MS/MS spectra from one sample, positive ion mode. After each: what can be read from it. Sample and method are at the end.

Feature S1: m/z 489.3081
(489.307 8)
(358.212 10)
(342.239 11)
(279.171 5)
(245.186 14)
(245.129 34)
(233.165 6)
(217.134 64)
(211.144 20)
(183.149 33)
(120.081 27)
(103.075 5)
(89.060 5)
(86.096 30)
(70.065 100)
Likely formula C26H40N4O5 ([M+H]+, ion C26H41N4O5+). Likely class: Polypeptides. Confidence 0.98. RT = 5.7 min.
Structure candidates for C26H40N4O5 [M+H]+, most likely first: CCC(C)C(NC(=O)C(NC(=O)C1CCCN1C(=O)C(N)Cc1ccccc1)C(C)CC)C(=O)O (in silico): 0.08; CCC(C)C(NC(=O)C1CCCN1C(=O)C(N)Cc1ccccc1)C(=O)NC(CC(C)C)C(=O)O (in silico): 0.04; CCC(C)C(NC(=O)C(CC(C)C)NC(=O)C1CCCN1C(=O)C(N)Cc1ccccc1)C(=O)O (in silico): 0.03; other: 0.85

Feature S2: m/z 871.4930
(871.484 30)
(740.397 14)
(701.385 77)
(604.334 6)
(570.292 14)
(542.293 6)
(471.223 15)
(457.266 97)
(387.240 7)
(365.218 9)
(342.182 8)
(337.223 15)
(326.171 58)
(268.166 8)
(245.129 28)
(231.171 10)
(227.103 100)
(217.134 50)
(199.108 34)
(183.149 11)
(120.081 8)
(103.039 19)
Likely formula C43H66N8O11 ([M+H]+, ion C43H67N8O11+). Confidence 0.97. RT = 5.6 min

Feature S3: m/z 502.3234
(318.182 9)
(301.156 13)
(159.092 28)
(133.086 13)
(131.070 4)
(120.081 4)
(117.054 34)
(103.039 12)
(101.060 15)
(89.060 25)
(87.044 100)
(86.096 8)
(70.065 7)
Likely formula C22H44O11 ([M+NH4]+, ion C22H48NO11+). Likely class: Carboxylic acids and derivatives. Confidence 1.00. RT = 5.5 min

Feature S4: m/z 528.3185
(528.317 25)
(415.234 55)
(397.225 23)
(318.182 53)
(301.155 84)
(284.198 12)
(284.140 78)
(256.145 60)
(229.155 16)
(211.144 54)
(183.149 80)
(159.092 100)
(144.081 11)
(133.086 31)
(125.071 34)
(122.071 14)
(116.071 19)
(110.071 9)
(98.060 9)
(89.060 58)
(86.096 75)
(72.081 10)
Likely formula C28H41N5O5 ([M+H]+, ion C28H42N5O5+). Confidence 0.99. RT = 5.8 min

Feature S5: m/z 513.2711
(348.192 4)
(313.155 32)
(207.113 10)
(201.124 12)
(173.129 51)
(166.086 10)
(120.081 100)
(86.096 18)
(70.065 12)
Likely formula C27H36N4O6 ([M+H]+, ion C27H37N4O6+). Likely class: Polypeptides. Confidence 1.00. RT = 5.5 min.
Structure candidates for C27H36N4O6 [M+H]+, most likely first: CC(C)CC(NC(=O)C(N)CO)C(=O)NC(Cc1ccccc1)C(=O)NC(Cc1ccccc1)C(=O)O (in silico): 0.08; CCC(C)C(NC(=O)C(N)CO)C(=O)NC(Cc1ccccc1)C(=O)NC(Cc1ccccc1)C(=O)O (in silico): 0.04; other: 0.88

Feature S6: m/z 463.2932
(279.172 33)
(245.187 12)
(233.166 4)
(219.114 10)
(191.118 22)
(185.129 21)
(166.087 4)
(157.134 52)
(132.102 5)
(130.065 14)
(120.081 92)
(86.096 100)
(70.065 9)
Peaks explained: 191.118 C11H15N2O+, 185.129 C9H17N2O2+, 157.134 C8H17N2O+, 130.065 C9H8N+, 120.081 C8H10N+, 86.096 C5H12N+. Likely formula C24H38N4O5 ([M+H]+, ion C24H39N4O5+). Likely class: Polypeptides. Confidence 0.98. RT = 5.5 min

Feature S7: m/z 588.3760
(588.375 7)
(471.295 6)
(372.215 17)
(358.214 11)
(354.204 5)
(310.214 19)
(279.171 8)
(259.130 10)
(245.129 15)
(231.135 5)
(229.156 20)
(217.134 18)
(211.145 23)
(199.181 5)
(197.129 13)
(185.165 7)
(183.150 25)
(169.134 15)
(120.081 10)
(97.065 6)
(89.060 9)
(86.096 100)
Likely formula C31H49N5O6 ([M+H]+, ion C31H50N5O6+). Likely class: Polypeptides. Confidence 0.99. RT = 5.7 min

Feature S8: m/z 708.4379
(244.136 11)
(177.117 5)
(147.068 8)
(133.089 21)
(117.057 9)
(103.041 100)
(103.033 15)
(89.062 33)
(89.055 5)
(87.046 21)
Ion formula C31H66NO16+; adduct and structure open. Likely class: Carboxylic acids and derivatives. Confidence 0.95. RT = 5.6 min

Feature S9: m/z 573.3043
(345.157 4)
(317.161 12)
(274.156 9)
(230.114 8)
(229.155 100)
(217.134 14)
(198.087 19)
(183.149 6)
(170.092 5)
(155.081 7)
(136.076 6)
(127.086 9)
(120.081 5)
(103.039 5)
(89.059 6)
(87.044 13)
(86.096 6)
Likely formula C28H40N6O7 ([M+H]+, ion C28H41N6O7+). Confidence 0.98. RT = 5.7 min

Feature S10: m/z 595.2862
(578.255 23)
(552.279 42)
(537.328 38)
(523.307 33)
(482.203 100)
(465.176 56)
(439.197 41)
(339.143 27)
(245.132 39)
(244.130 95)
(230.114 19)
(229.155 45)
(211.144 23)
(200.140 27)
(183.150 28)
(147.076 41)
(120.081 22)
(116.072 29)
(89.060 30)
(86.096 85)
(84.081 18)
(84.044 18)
Likely formula C28H40N6O7 ([M+Na]+, ion C28H40N6NaO7+). This ion alone may not settle the call. Confidence 0.93. RT = 5.7 min

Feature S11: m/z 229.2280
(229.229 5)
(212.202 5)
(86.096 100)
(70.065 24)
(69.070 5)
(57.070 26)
Likely formula C13H28N2O ([M+H]+, ion C13H29N2O+). Likely class: Carboximidic acids and derivatives. Confidence 0.98. RT = 5.5 min

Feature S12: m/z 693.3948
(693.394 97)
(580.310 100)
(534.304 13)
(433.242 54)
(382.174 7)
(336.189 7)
Main product ions: 580.310 C29H43N5NaO6+, 534.304 C28H41N5NaO4+, 382.174 C19H25N3NaO4+. Likely formula C35H54N6O7 ([M+Na]+, ion C35H54N6NaO7+). Likely class: Polypeptides. Confidence 0.99. RT = 5.6 min.
Structure candidates for C35H54N6O7 [M+Na]+, most likely first: CC(C)CC(NC(=O)C(Cc1ccccc1)NC(=O)C1CCCN1C(=O)C1CCCN1C(=O)C(NC(=O)C(N)C(C)C)C(C)C)C(=O)O: 0.45; CCC(C)C(NC(=O)C(Cc1ccccc1)NC(=O)C1CCCN1C(=O)C1CCCN1C(=O)C(NC(=O)C(N)C(C)C)C(C)C)C(=O)O (in silico): 0.05; other: 0.50

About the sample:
Species: Escherichia coli
Mass spectrometer: Orbitrap ID-X
Method: Orbitrap ID-X LC-MS/MS
Extract: XAD resin
Dataset: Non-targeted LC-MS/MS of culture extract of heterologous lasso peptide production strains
